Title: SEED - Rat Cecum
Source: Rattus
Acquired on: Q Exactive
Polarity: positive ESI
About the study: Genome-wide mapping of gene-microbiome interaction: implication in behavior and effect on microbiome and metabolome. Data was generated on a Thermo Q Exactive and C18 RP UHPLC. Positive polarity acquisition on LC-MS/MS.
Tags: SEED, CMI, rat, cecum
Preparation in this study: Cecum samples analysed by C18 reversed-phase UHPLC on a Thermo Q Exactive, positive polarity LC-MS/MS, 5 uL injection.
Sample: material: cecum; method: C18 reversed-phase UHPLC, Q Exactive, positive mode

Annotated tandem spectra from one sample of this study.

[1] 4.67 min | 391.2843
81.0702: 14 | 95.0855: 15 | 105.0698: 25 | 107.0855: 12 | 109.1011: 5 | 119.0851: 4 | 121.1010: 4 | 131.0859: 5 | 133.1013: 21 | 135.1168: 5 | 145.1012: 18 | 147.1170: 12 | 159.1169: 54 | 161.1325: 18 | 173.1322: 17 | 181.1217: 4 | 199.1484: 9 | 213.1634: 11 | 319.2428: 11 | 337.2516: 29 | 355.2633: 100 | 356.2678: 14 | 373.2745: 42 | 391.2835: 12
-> Likely formula C24H38O4 ([M+H]+, ion C24H39O4+). Class: Steroids and steroid derivatives. Confidence 0.81.
Chance of each structure for C24H38O4 [M+H]+: CC(CCC(=O)O)C1CCC2C3CC(=O)C4CC(O)CCC4(C)C3CCC12C (9%); 3beta,7beta-Dihydroxychol-5-en-24-oic Acid, CC(CCC(=O)O)C1CCC2C3C(O)C=C4CC(O)CCC4(C)C3CCC12C (5%); not listed (86%)

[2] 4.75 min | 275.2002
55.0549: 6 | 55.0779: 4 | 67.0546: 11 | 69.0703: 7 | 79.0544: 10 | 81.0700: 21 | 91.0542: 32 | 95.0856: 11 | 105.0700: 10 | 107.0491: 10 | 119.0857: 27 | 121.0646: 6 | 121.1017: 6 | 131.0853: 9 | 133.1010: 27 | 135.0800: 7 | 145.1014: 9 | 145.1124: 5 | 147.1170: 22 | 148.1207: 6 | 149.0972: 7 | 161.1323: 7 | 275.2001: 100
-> Main product ions: 133.1010 C10H13+, 119.0857 C9H11+, 91.0542 C7H7+. Ion formula C18H27O2+; adduct and structure open. Confidence 1.00.

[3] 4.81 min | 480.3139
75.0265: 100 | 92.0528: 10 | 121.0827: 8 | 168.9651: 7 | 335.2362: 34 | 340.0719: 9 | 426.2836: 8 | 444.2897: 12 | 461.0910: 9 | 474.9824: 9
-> Ion formula C27H46NO4S+; adduct and structure open. Confidence 1.00.

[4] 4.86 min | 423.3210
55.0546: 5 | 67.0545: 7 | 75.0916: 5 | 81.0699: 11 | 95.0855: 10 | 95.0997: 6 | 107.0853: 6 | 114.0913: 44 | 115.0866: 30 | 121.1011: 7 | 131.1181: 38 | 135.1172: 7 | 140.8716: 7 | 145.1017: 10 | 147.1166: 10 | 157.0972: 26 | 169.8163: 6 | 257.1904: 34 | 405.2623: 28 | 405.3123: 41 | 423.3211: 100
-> Likely formula C24H42N2O4 ([M+H]+, ion C24H43N2O4+). Confidence 0.84.

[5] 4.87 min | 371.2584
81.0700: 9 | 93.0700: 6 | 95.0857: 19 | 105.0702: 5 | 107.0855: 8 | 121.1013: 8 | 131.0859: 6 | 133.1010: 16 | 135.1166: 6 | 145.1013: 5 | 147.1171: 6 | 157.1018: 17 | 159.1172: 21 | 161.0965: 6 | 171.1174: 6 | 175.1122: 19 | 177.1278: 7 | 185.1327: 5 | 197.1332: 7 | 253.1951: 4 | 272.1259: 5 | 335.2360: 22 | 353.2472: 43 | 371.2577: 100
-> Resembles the [M+H-H2O]+ spectrum of ChenoDeoxyCholic acid (CC(CCC(=O)O)C1CCC2C3C(O)CC4CC(O)CCC4(C)C3CCC12C, m/z 375.2894); the precursor differs by -H4. 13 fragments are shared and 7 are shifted. Ion formula C24H35O3+. The link is tentative.

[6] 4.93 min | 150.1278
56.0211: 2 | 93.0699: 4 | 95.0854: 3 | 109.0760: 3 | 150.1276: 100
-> Peaks explained: 95.0854 C7H11+, 93.0699 C7H9+. Ion formula C10H16N+; adduct and structure open. Confidence 0.98.

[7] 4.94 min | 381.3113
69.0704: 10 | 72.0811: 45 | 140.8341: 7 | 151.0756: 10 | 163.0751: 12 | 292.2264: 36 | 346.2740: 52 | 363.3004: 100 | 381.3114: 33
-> Fragment formulas: 363.3004 C22H39N2O2+, 346.2740 C22H36NO2+, 72.0811 C4H10N+. Likely formula C22H40N2O3 ([M+H]+, ion C22H41N2O3+). Confidence 0.92.

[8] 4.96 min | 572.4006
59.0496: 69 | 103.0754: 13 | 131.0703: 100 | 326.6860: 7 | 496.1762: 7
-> Likely formula C27H54O11 ([M+NH4]+, ion C27H58NO11+). Confidence 0.98.
Chance of each structure for C27H54O11 [M+NH4]+: CC(O)COC(C)COC(C)COC(C)COC(C)COC(C)COC(C)COC(C)COC(C)C(=O)O (in silico) (10%); CC(O)COC(C)COC(C)COC(C)C(=O)OC(C)COC(C)COC(C)COC(C)COC(C)CO (8%); CC(O)COC(C)COC(C)COC(C)COC(C)COC(C)COC(C)COC(C)COCCC(=O)O (7%); not listed (75%)

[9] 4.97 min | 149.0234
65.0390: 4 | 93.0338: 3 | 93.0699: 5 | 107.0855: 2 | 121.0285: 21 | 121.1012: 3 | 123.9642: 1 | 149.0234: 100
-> Ion formula C8H5O3+; adduct and structure open. Confidence 1.00.

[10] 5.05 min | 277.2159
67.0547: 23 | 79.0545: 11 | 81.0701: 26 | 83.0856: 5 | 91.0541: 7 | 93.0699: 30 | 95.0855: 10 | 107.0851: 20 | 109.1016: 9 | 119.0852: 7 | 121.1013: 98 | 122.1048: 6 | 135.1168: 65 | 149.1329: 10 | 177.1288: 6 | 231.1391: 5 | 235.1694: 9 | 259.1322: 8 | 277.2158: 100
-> Peaks explained: 135.1168 C10H15+, 121.1013 C9H13+, 93.0699 C7H9+. Ion formula C18H29O2+; adduct and structure open. Confidence 1.00.

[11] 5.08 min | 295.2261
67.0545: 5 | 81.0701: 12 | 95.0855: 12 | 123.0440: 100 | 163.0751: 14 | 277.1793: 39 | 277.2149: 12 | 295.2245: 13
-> Assigned ions: 123.0440 C7H7O2+, 81.0701 C6H9+. Ion formula C18H31O3+; adduct and structure open. Confidence 0.99.

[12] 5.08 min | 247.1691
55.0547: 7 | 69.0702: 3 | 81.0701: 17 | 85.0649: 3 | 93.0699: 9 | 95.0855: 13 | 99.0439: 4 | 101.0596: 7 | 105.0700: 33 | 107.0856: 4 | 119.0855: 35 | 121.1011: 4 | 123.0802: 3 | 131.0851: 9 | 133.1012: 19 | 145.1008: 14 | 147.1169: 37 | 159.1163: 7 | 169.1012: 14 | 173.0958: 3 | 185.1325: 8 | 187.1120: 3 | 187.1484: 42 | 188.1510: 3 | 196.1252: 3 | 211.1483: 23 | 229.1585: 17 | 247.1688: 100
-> Ion formula C16H23O2+; adduct and structure open. Confidence 1.00.

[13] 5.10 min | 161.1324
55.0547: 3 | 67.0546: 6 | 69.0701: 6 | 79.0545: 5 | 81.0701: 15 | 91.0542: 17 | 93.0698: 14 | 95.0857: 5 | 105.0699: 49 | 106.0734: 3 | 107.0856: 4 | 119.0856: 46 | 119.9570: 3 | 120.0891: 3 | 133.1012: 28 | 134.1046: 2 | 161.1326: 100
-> Ion formula C12H17+; adduct and structure open. Confidence 0.99.

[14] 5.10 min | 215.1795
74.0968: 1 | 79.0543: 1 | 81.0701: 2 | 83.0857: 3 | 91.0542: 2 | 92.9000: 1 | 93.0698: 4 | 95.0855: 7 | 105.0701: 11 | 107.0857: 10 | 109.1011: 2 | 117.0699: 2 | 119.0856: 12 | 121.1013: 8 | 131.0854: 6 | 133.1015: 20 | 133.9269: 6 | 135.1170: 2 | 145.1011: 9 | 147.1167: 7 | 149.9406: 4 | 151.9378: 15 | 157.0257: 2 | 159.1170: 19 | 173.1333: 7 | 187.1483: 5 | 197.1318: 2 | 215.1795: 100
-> Assigned ions: 159.1170 C12H15+, 133.1015 C10H13+, 119.0856 C9H11+. Ion formula C16H23+; adduct and structure open. Confidence 1.00.

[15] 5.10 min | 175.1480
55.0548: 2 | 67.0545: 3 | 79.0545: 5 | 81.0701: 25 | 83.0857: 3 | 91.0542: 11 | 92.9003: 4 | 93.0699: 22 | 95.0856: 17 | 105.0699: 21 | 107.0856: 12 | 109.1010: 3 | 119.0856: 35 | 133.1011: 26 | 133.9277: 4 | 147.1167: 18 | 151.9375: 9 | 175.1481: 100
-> Ion formula C13H19+; adduct and structure open. Confidence 1.00.

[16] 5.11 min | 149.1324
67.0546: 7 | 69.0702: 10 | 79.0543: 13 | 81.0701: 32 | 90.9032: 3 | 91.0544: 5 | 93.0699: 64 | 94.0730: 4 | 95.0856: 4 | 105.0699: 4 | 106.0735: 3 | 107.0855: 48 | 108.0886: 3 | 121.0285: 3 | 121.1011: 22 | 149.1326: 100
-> Ion formula C11H17+; adduct and structure open. Confidence 1.00.

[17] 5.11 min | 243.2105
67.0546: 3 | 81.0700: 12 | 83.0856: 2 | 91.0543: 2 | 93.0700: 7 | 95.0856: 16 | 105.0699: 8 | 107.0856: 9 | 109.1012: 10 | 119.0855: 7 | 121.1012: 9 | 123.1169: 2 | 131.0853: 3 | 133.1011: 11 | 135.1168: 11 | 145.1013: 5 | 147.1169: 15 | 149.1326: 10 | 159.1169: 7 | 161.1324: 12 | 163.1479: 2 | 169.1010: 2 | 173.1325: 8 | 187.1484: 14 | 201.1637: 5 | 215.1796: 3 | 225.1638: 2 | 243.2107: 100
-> Ion formula C18H27+; adduct and structure open. Confidence 1.00.

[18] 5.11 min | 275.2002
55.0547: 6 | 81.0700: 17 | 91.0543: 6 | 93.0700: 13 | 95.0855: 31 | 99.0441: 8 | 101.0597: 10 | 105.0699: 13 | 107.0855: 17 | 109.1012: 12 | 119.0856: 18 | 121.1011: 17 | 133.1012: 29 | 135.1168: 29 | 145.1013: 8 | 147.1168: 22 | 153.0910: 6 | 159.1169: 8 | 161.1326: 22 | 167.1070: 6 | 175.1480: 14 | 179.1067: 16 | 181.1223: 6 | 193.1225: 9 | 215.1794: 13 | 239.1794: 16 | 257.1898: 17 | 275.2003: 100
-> Ion formula C18H27O2+; adduct and structure open. Confidence 1.00.

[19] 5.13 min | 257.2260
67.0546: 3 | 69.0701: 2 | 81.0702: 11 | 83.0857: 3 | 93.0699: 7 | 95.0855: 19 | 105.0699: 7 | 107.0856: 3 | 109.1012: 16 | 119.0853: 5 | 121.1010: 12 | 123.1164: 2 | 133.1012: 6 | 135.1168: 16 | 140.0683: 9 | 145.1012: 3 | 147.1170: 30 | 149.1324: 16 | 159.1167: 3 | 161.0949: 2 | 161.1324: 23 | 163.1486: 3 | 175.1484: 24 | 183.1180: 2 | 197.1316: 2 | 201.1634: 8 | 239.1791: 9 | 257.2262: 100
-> Ion formula C19H29+; adduct and structure open. Confidence 1.00.
Chance of each structure: Androstane-3,17-diol, CC12CCC3C(CCC4CC(O)CCC43C)C1CCC2O as [M+H-2H2O]+ (14%); CC12CCCC1C1CC=C3CC(O)CCC3(C)C1CC2 as [M+H-H2O]+ (9%); CC12CCCC=C1CCC1C2CCC2(C)C(O)CCC12 as [M+H-H2O]+ (9%); not listed (68%)

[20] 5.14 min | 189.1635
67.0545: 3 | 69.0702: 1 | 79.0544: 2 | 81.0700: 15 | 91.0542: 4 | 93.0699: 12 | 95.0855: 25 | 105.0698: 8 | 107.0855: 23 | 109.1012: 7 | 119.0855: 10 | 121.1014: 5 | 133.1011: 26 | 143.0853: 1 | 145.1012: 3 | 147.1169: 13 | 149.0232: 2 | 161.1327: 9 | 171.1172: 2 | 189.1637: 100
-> Ion formula C14H21+; adduct and structure open. Confidence 1.00.

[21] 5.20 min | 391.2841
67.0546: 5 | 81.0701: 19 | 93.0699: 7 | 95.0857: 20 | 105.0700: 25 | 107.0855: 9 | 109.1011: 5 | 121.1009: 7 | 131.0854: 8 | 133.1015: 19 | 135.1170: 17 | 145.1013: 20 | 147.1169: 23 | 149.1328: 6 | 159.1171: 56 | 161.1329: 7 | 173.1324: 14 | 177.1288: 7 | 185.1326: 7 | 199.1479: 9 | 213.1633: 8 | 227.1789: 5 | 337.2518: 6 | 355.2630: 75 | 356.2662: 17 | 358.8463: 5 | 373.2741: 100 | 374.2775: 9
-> Ion formula C24H39O4+; adduct and structure open. Class: Steroids and steroid derivatives. Confidence 1.00.

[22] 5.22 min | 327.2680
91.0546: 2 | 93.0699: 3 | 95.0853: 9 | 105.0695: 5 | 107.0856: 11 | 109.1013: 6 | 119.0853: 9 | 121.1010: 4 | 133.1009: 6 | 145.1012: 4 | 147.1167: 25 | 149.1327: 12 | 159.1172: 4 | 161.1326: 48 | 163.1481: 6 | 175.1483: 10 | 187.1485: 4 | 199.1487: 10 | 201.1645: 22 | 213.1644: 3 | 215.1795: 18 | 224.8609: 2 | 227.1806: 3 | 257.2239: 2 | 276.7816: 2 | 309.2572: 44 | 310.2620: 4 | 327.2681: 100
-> Peaks explained: 309.2572 C23H33+, 215.1795 C16H23+, 201.1645 C15H21+, 161.1326 C12H17+, 149.1327 C11H17+, 147.1167 C11H15+. Ion formula C23H35O+; adduct and structure open. Class: Steroids and steroid derivatives. Confidence 1.00.
Chance of each structure for C23H34O [M+H]+: C=C1C=CCC23CCC4C(CCC5CC(O)CCC54C)C2CCC13 (7%); C#CC(C)C1CCC2C3CC=C4CC(O)CCC4(C)C3CCC12C (6%); CC1CC(O)CC2CCC3=C4CCC5CCCCC5C4=CCC3C12 (3%); not listed (84%)
